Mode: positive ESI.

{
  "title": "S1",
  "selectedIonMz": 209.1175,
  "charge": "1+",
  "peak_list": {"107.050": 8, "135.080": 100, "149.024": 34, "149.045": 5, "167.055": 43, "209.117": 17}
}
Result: Composition C12H17O3+; not identified further. It comes off at 4.8 min.
Peaks: 107.050 C7H7O+ | 135.080 C9H11O+ | 209.117 precursor

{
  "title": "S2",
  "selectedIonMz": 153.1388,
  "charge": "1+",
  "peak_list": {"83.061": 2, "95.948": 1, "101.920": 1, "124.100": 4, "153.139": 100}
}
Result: Composition C9H17N2+; not identified further. It comes off at 4.8 min.
Peaks: 83.061 C4H7N2+ | 153.139 precursor

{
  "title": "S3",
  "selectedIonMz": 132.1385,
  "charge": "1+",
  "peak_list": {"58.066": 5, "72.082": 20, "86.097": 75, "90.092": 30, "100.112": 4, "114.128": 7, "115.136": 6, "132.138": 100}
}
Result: Composition C7H18NO+; not identified further. Likely class: Organonitrogen compounds. It comes off at 4.8 min.
Peaks: 58.066 C3H8N+ | 72.082 C4H10N+ | 86.097 C5H12N+ | 90.092 C4H12NO+ | 100.112 C6H14N+ | 114.128 C7H16N+ | 132.138 precursor

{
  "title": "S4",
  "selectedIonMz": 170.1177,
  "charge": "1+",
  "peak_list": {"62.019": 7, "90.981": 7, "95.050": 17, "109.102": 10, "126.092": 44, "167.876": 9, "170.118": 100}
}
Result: Composition C9H16NO2+; not identified further. It comes off at 4.9 min.
Peaks: 95.050 C6H7O+ | 109.102 C8H13+ | 126.092 C7H12NO+ | 170.118 precursor

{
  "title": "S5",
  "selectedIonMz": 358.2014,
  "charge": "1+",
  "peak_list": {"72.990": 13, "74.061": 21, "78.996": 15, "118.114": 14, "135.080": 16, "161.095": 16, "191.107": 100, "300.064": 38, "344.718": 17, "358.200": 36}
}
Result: Composition C21H28NO4+; not identified further. Likely class: Benzene and substituted derivatives. It comes off at 4.9 min.
Peaks: 135.080 C9H11O+ | 191.107 C12H15O2+ | 358.200 precursor

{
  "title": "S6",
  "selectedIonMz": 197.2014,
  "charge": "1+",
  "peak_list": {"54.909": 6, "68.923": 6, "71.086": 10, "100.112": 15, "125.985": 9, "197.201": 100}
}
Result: Composition C12H25N2+; not identified further. It comes off at 4.9 min.
Peaks: 71.086 C5H11+ | 100.112 C6H14N+ | 197.201 precursor

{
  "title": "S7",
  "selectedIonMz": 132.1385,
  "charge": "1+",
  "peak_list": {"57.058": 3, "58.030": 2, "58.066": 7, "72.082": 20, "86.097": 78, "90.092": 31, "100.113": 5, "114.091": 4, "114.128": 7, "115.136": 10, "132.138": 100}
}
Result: Composition C7H18NO+; not identified further. Likely class: Organonitrogen compounds. It comes off at 5.0 min.
Peaks: 58.066 C3H8N+ | 72.082 C4H10N+ | 86.097 C5H12N+ | 90.092 C4H12NO+ | 100.113 C6H14N+ | 114.128 C7H16N+ | 132.138 precursor

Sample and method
Sample origin: Homo sapiens
Instrument: Thermo Scientific Q Exactive Orbitrap
Time: run-in end (before transplantation)
Treatment: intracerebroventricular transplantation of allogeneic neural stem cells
Material: cerebrospinal fluid
Clinical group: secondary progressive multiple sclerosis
Method: lipidomics positive mode
Sample metadata: time group: REND
Title: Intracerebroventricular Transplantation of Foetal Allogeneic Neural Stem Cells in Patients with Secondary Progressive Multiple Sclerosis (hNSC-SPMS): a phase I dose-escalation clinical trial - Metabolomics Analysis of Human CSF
